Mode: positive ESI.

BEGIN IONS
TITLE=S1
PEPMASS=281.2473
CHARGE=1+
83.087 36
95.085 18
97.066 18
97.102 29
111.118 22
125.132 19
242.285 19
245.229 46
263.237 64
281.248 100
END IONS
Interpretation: Composition C18H33O2+; not identified further. Estimated probability 1.00. RT 444 s.
Peaks: 95.085 C7H11+ (loss of C11H22O2); 97.102 C7H13+ (loss of C11H20O2); 111.118 C8H15+ (loss of C10H18O2); 125.132 C9H17+ (loss of C9H16O2); 263.237 C18H31O+ (loss of H2O); 281.248 C18H33O2+ precursor

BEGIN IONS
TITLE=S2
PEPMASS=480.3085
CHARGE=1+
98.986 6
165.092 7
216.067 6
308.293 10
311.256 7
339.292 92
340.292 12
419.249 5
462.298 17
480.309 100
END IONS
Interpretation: Fragments are those of a lysophosphatidylethanolamine. Mass fits LPE 18:1, C23H46NO7P, as [M+H]+. RT 445 s.
Peaks: 462.298 C23H45NO6P+ (loss of H2O); 480.309 C23H47NO7P+ precursor

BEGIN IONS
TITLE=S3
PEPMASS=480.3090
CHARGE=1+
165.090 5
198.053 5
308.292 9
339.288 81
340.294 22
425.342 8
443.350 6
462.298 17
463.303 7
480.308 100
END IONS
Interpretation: Lipid: LPE 18:1 (C23H46NO7P, [M+H]+). The chain is known only by its carbons and double bonds. RT 447 s.
Peaks: 165.090 C10H13O2+; 198.053 C5H13NO5P+; 462.298 C23H45NO6P+ (loss of H2O); 480.308 C23H47NO7P+ precursor

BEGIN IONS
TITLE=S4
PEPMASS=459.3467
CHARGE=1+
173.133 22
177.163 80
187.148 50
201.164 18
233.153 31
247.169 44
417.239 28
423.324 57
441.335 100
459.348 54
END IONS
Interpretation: Composition C29H47O4+; not identified further. Likely class: Prenol lipids. Estimated probability 1.00. RT 448 s.
Peaks: 173.133 C13H17+; 177.163 C13H21+; 187.148 C14H19+; 201.164 C15H21+; 233.153 C15H21O2+; 247.169 C16H23O2+; 423.324 C29H43O2+ (loss of 2 H2O); 441.335 C29H45O3+ (loss of H2O)

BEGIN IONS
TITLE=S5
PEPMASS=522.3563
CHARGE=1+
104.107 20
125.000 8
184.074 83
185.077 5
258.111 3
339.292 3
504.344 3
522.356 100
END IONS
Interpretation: lysophosphatidylcholine; LPC 18:1; C26H52NO7P; [M+H]+. Double-bond position and branching are not determined. RT 450 s.
Peaks: 104.107 C5H14NO+; 125.000 C2H6O4P+; 184.074 C5H15NO4P+; 522.356 C26H53NO7P+ precursor

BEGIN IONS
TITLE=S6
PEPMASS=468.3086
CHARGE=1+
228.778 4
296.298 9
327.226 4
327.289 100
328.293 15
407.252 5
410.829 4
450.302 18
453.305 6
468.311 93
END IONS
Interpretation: Level 3: LPE 17:0 | C22H46NO7P | [M+H]+. RT 450 s.
Peaks: 327.289 C20H39O3+ (loss of C2H8NO4P); 468.311 C22H47NO7P+ precursor

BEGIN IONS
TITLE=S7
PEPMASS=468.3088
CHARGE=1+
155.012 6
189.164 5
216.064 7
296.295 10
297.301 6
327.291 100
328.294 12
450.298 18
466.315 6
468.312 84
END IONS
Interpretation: Level 3: LPE 17:0 | C22H46NO7P | [M+H]+. RT 451 s.
Peaks: 189.164 C14H21+; 296.295 C19H38NO+ (loss of C3H9O6P); 327.291 C20H39O3+ (loss of C2H8NO4P); 450.298 C22H45NO6P+ (loss of H2O); 468.312 C22H47NO7P+ precursor

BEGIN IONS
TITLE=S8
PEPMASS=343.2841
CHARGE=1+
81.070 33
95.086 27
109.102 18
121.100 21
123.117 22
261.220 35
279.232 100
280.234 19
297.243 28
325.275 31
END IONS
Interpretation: Composition C20H39O4+; not identified further. Likely class: Fatty Acyls. Estimated probability 1.00. RT 455 s.
Peaks: 81.070 C6H9+; 95.086 C7H11+; 109.102 C8H13+; 123.117 C9H15+; 261.220 C18H29O+ (loss of C2H10O3); 279.232 C18H31O2+ (loss of C2H8O2); 297.243 C18H33O3+ (loss of C2H6O); 325.275 C20H37O3+ (loss of H2O)

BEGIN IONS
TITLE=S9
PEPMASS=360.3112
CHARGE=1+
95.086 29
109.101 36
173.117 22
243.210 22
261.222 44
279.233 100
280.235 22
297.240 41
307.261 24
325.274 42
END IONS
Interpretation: Likely formula C20H38O4 ([M+NH4]+, ion C20H42NO4+). Likely class: Fatty Acyls. Estimated probability 0.90. RT 455 s.
Peaks: 95.086 C7H11+; 109.101 C8H13+; 173.117 C9H17O3+ (loss of C11H25NO); 261.222 C18H29O+ (loss of C2H13NO3); 279.233 C18H31O2+ (loss of C2H11NO2); 325.274 C20H37O3+ (loss of H2O + NH3)

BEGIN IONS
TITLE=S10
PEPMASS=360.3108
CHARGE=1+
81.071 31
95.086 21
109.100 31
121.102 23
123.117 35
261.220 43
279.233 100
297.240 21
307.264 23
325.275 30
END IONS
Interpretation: Likely formula C20H38O4 ([M+NH4]+, ion C20H42NO4+). Likely class: Fatty Acyls. Estimated probability 0.91. RT 456 s.
Possible structures for C20H38O4 [M+NH4]+ (probability): ethyl 8-[3-(8-hydroxyoctyl)oxiran-2-yl]octanoate, CCOC(=O)CCCCCCCC1OC1CCCCCCCCO: 7%; CCCCCCC(O)CC1OC1CCCCCCCC(=O)OCC (in silico): 3%; not listed: 90%
Peaks: 81.071 C6H9+; 95.086 C7H11+; 121.102 C9H13+; 123.117 C9H15+; 279.233 C18H31O2+ (loss of C2H11NO2); 307.264 C20H35O2+ (loss of 2 H2O + NH3); 325.275 C20H37O3+ (loss of H2O + NH3)

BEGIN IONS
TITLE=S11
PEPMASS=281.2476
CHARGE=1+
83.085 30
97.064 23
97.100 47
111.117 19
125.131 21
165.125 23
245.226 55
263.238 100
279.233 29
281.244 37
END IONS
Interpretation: Composition C18H33O2+; not identified further. Likely class: Fatty Acyls. Estimated probability 1.00. RT 457 s.
Peaks: 83.085 C6H11+ (loss of C12H22O2); 97.064 C6H9O+ (loss of C12H24O); 111.117 C8H15+ (loss of C10H18O2); 245.226 C18H29+ (loss of 2 H2O); 263.238 C18H31O+ (loss of H2O)

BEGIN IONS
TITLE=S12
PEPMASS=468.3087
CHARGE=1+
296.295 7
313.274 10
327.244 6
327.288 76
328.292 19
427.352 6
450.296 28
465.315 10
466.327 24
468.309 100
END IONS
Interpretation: [M+H]+ of LPE 17:0, C22H46NO7P (rule-based lipid annotation). The spectrum gives chain length, not branching or attachment site. RT 458 s.
Peaks: 296.295 C19H38NO+ (loss of C3H9O6P); 313.274 C19H37O3+ (loss of C3H10NO4P); 327.288 C20H39O3+ (loss of C2H8NO4P); 468.309 C22H47NO7P+ precursor

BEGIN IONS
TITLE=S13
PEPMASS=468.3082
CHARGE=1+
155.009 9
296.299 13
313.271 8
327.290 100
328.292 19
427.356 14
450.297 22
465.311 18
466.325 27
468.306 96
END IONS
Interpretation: [M+H]+ of LPE 17:0, C22H46NO7P (rule-based lipid annotation). Branching and the place of the chain on the backbone are not determined. RT 459 s.
Peaks: 327.290 C20H39O3+ (loss of C2H8NO4P); 450.297 C22H45NO6P+ (loss of H2O); 468.306 C22H47NO7P+ precursor

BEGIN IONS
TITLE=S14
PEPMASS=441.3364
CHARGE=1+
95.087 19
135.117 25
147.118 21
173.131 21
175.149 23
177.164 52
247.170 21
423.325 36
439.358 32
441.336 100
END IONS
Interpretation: Composition C29H45O3+; not identified further. Estimated probability 0.98. RT 460 s.
Peaks: 95.087 C7H11+; 135.117 C10H15+; 147.118 C11H15+; 175.149 C13H19+; 177.164 C13H21+; 247.170 C16H23O2+ (loss of C13H22O); 423.325 C29H43O2+ (loss of H2O); 441.336 C29H45O3+ precursor

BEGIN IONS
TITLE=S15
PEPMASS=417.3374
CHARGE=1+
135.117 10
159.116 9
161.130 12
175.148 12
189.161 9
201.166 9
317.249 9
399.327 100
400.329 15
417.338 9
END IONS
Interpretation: Composition C27H45O3+; not identified further. Estimated probability 0.93. RT 468 s.
Peaks: 135.117 C10H15+; 175.148 C13H19+; 317.249 C21H33O2+ (loss of C6H12O); 399.327 C27H43O2+ (loss of H2O); 417.338 C27H45O3+ precursor

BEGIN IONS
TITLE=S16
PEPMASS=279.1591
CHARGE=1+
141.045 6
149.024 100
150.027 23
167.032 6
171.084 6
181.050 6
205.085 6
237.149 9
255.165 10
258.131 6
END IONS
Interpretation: Likely formula C16H22O4 ([M+H]+, ion C16H23O4+). Likely class: Benzene and substituted derivatives. Estimated probability 0.95. RT 469 s.
Possible structures for C16H22O4 [M+H]+ (probability): Dibutyl phthalate, CCCCOC(=O)c1ccccc1C(=O)OCCCC: 22%; Diisobutyl phthalate, CC(C)COC(=O)c1ccccc1C(=O)OCC(C)C: 5%; Octyl hydrogen phthalate, CCCCCCCCOC(=O)c1ccccc1C(=O)O: 4%; not listed: 69%
Peaks: 149.024 C8H5O3+ (loss of C8H18O); 181.050 C9H9O4+ (loss of C7H14); 237.149 C14H21O3+ (loss of C2H2O)

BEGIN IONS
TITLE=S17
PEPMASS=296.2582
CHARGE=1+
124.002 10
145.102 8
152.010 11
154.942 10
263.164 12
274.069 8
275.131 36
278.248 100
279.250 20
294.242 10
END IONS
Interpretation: Composition C18H34NO2+; not identified further. Estimated probability 1.00. RT 471 s.
Peaks: 145.102 C11H13+ (loss of C7H21NO2); 278.248 C18H32NO+ (loss of H2O)

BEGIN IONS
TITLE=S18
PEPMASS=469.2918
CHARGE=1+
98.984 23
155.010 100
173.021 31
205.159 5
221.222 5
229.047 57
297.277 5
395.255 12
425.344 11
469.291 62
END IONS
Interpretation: Lipid LPG O-16:1 (C22H45O8P, [M+H]+); chains and positions are not fixed. Estimated probability 0.91. RT 473 s.
Peaks: 98.984 H4O4P+; 155.010 C3H8O5P+; 173.021 C3H10O6P+; 205.159 C14H21O+; 229.047 C6H14O7P+; 395.255 C19H40O6P+ (loss of C3H6O2); 469.291 C22H46O8P+ precursor

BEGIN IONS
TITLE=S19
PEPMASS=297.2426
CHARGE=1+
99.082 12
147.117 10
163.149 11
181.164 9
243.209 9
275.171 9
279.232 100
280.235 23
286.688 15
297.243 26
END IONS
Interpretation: Composition C18H33O3+; not identified further. Estimated probability 1.00. RT 479 s.
Peaks: 147.117 C11H15+ (loss of C7H18O3); 163.149 C12H19+ (loss of C6H14O3); 279.232 C18H31O2+ (loss of H2O); 297.243 C18H33O3+ precursor

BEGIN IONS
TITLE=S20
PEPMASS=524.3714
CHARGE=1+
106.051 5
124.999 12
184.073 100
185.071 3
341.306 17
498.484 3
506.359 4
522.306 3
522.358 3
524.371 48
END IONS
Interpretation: [M+H]+ of LPC 18:0, C26H54NO7P (rule-based lipid annotation). RT 481 s.
Peaks: 124.999 C2H6O4P+; 184.073 C5H15NO4P+; 341.306 C21H41O3+ (loss of C5H14NO4P); 506.359 C26H53NO6P+ (loss of H2O); 524.371 C26H55NO7P+ precursor

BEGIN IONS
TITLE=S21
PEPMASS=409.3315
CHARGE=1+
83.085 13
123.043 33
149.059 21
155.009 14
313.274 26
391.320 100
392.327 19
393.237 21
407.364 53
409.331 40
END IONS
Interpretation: Composition C25H45O4+; not identified further. Estimated probability 0.91. RT 482 s.
Peaks: 83.085 C6H11+; 123.043 C7H7O2+; 149.059 C9H9O2+; 313.274 C19H37O3+ (loss of C6H8O); 391.320 C25H43O3+ (loss of H2O); 409.331 C25H45O4+ precursor

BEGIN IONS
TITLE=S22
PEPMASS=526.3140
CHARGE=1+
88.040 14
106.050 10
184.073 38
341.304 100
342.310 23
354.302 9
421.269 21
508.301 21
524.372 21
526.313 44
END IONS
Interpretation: Lipid LPS 18:0 (C24H48NO9P, [M+H]+); chains and positions are not fixed. Estimated probability 0.91. RT 484 s.
Peaks: 88.040 C3H6NO2+; 106.050 C3H8NO3+; 184.073 C5H15NO4P+; 341.304 C21H41O3+ (loss of C3H8NO6P); 526.313 C24H49NO9P+ precursor

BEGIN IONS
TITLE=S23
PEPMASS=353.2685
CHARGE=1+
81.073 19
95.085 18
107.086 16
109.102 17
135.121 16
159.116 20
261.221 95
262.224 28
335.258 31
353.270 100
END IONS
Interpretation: Composition C21H37O4+; not identified further. Estimated probability 1.00. RT 489 s.
Peaks: 95.085 C7H11+; 107.086 C8H11+; 159.116 C12H15+ (loss of C9H22O4); 261.221 C18H29O+ (loss of C3H8O3); 335.258 C21H35O3+ (loss of H2O); 353.270 C21H37O4+ precursor

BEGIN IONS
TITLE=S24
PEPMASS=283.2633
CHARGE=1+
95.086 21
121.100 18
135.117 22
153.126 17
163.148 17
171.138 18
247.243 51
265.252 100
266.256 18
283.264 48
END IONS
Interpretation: Composition C18H35O2+; not identified further. Estimated probability 1.00. RT 490 s.
Peaks: 95.086 C7H11+ (loss of C11H24O2); 121.100 C9H13+ (loss of C9H22O2); 135.117 C10H15+ (loss of C8H20O2); 153.126 C10H17O+ (loss of C8H18O); 171.138 C10H19O2+ (loss of C8H16); 247.243 C18H31+ (loss of 2 H2O); 265.252 C18H33O+ (loss of H2O); 283.264 C18H35O2+ precursor

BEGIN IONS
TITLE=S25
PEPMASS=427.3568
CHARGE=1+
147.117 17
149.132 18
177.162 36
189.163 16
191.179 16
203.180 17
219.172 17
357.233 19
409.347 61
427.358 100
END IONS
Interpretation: Composition C29H47O2+; not identified further. Estimated probability 0.99. RT 490 s.
Possible structures for C29H46O2 [M+H]+ (probability): CC(C)=CC(=O)CC(C)C1CCC2C3CC=C4C(C)(C)C(O)CCC4(C)C3CCC12C: 13%; CC(C)=CCCC(C)C1CCC2C3CC=C4CC(CC(=O)O)CCC4(C)C3CCC12C: 4%; CC1C(O)CCC2(C)C1CCC1(C)C2CC=C2C3CC(C)(C)CCC3(C=O)CCC21C: 3%; not listed: 80%
Peaks: 147.117 C11H15+; 149.132 C11H17+; 191.179 C14H23+; 203.180 C15H23+; 409.347 C29H45O+ (loss of H2O); 427.358 C29H47O2+ precursor

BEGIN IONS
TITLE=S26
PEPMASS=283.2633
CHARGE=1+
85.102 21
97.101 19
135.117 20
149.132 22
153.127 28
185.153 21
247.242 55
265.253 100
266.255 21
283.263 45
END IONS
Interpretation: Composition C18H35O2+; not identified further. Estimated probability 1.00. RT 491 s.
Peaks: 97.101 C7H13+ (loss of C11H22O2); 135.117 C10H15+ (loss of C8H20O2); 149.132 C11H17+ (loss of C7H18O2); 153.127 C10H17O+ (loss of C8H18O); 185.153 C11H21O2+ (loss of C7H14); 247.242 C18H31+ (loss of 2 H2O); 265.253 C18H33O+ (loss of H2O); 283.263 C18H35O2+ precursor

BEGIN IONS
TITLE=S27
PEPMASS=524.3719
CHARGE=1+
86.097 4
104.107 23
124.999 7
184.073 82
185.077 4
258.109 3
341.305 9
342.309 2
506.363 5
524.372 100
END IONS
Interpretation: Level 3: LPC 18:0 | C26H54NO7P | [M+H]+. The spectrum gives chain length, not branching or attachment site. RT 491 s.
Peaks: 86.097 C5H12N+; 104.107 C5H14NO+; 124.999 C2H6O4P+; 184.073 C5H15NO4P+; 341.305 C21H41O3+ (loss of C5H14NO4P); 524.372 C26H55NO7P+ precursor

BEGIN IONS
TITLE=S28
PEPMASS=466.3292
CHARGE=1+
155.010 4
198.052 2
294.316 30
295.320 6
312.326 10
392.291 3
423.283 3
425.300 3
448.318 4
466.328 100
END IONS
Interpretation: Likely formula C23H48NO6P ([M+H]+, ion C23H49NO6P+). Likely class: Glycerophospholipids. Estimated probability 0.96. RT 502 s.
Possible structures for C23H48NO6P [M+H]+ (probability): CCCCCCCCC=CCCCCCCCCNCCOP(=O)(O)OCC(O)CO (in silico): 9%; not listed: 91%
Peaks: 155.010 C3H8O5P+; 198.052 C5H13NO5P+; 294.316 C20H40N+ (loss of C3H9O6P); 312.326 C20H42NO+ (loss of C3H7O5P); 392.291 C20H43NO4P+ (loss of C3H6O2); 448.318 C23H47NO5P+ (loss of H2O); 466.328 C23H49NO6P+ precursor

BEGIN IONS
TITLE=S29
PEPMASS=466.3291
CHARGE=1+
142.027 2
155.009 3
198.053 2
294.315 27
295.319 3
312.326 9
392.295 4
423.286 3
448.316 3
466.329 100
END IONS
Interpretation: Likely formula C23H48NO6P ([M+H]+, ion C23H49NO6P+). Likely class: Glycerophospholipids. Estimated probability 0.95. RT 503 s.
Peaks: 142.027 C2H9NO4P+; 155.009 C3H8O5P+; 198.053 C5H13NO5P+; 294.315 C20H40N+ (loss of C3H9O6P); 312.326 C20H42NO+ (loss of C3H7O5P); 423.286 C21H44O6P+ (loss of C2H5N); 466.329 C23H49NO6P+ precursor

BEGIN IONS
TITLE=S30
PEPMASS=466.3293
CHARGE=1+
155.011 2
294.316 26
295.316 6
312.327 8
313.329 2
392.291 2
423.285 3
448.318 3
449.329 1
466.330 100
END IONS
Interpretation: Likely formula C23H48NO6P ([M+H]+, ion C23H49NO6P+). Likely class: Glycerophospholipids. Estimated probability 0.96. RT 504 s.
Possible structures for C23H48NO6P [M+H]+ (probability): CCCCCCCCC=CCCCCCCCCNCCOP(=O)(O)OCC(O)CO (in silico): 9%; not listed: 91%
Peaks: 155.011 C3H8O5P+; 294.316 C20H40N+ (loss of C3H9O6P); 312.327 C20H42NO+ (loss of C3H7O5P); 448.318 C23H47NO5P+ (loss of H2O); 466.330 C23H49NO6P+ precursor

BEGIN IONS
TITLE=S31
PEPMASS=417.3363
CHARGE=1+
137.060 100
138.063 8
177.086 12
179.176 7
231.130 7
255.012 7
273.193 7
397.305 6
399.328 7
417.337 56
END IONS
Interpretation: Composition C27H45O3+; not identified further. Estimated probability 0.98. RT 517 s.
Peaks: 137.060 C8H9O2+; 417.337 C27H45O3+ precursor

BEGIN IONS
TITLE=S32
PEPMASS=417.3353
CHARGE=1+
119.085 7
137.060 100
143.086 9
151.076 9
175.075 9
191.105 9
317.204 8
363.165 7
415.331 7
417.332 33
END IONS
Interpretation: Composition C27H45O3+; not identified further. Estimated probability 0.92. RT 519 s.
Peaks: 119.085 C9H11+; 137.060 C8H9O2+; 143.086 C11H11+; 151.076 C9H11O2+; 175.075 C11H11O2+; 417.332 C27H45O3+ precursor

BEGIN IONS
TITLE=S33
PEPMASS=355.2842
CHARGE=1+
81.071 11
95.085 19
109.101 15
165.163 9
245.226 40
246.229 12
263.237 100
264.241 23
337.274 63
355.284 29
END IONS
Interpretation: C21H38O4, seen as [M+H]+: MG 18:2. Double-bond position and branching are not determined. (monoacylglycerol). RT 522 s.
Peaks: 81.071 C6H9+; 95.085 C7H11+; 109.101 C8H13+; 165.163 C12H21+ (loss of C9H18O4); 245.226 C18H29+ (loss of C3H10O4); 263.237 C18H31O+ (loss of C3H8O3); 337.274 C21H37O3+ (loss of H2O); 355.284 C21H39O4+ precursor

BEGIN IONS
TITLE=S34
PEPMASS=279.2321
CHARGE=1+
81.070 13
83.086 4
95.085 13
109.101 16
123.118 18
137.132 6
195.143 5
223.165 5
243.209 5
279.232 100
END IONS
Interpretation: Composition C18H31O2+; not identified further. Likely class: Fatty Acyls. Possibly formed in the source. Estimated probability 1.00. RT 537 s.
Peaks: 81.070 C6H9+ (loss of C12H22O2); 83.086 C6H11+ (loss of C12H20O2); 95.085 C7H11+ (loss of C11H20O2); 109.101 C8H13+ (loss of C10H18O2); 123.118 C9H15+ (loss of C9H16O2); 137.132 C10H17+ (loss of C8H14O2); 279.232 C18H31O2+ precursor

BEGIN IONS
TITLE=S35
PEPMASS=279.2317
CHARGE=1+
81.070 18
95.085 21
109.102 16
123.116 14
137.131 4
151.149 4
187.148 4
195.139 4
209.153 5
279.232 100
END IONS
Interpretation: Composition C18H31O2+; not identified further. Likely class: Fatty Acyls. Possibly formed in the source. Estimated probability 1.00. RT 538 s.
Peaks: 81.070 C6H9+ (loss of C12H22O2); 95.085 C7H11+ (loss of C11H20O2); 109.102 C8H13+ (loss of C10H18O2); 123.116 C9H15+ (loss of C9H16O2); 151.149 C11H19+ (loss of C7H12O2); 209.153 C13H21O2+ (loss of C5H10); 279.232 C18H31O2+ precursor

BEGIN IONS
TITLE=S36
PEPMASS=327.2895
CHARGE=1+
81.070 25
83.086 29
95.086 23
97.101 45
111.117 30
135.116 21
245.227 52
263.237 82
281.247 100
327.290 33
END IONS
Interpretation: Level 3: related to FA 18:2 ethyl ester, with +H2O (+18.0106 Da). Ion formula C20H39O3+. Most simply water added: a hydrated form, or a less dehydrated ion of the same compound, position undetermined. The scaffold is a hypothesis. RT 559 s.
Peaks: 81.070 C6H9+; 83.086 C6H11+; 95.086 C7H11+; 97.101 C7H13+; 111.117 C8H15+; 135.116 C10H15+ (loss of C10H24O3); 245.227 C18H29+ (loss of C2H10O3); 263.237 C18H31O+ (loss of C2H8O2); 281.247 C18H33O2+ (loss of C2H6O); 327.290 C20H39O3+ precursor

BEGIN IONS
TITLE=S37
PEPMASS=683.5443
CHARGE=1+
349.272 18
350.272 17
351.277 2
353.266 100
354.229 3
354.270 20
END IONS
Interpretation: Composition C38H76NaO8+; not identified further. Estimated probability 0.99. RT 561 s.
Peaks: 353.266 C19H38NaO4+

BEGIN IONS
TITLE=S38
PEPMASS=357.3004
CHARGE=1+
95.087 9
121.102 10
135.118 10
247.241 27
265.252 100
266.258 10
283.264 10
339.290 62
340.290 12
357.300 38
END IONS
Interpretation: MG 18:1, C21H40O4, [M+H]+ (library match). Compound class: monoacylglycerol. RT 565 s.
Peaks: 121.102 C9H13+; 135.118 C10H15+; 247.241 C18H31+ (loss of C3H10O4); 265.252 C18H33O+ (loss of C3H8O3); 283.264 C18H35O2+ (loss of C3H6O2); 339.290 C21H39O3+ (loss of H2O); 357.300 C21H41O4+ precursor

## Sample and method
Source: Mus musculus
Acquired on: maXis
Study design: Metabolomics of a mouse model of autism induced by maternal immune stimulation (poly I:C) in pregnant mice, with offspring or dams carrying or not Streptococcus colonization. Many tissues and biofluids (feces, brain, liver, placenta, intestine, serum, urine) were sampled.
This injection: material: feces
Project: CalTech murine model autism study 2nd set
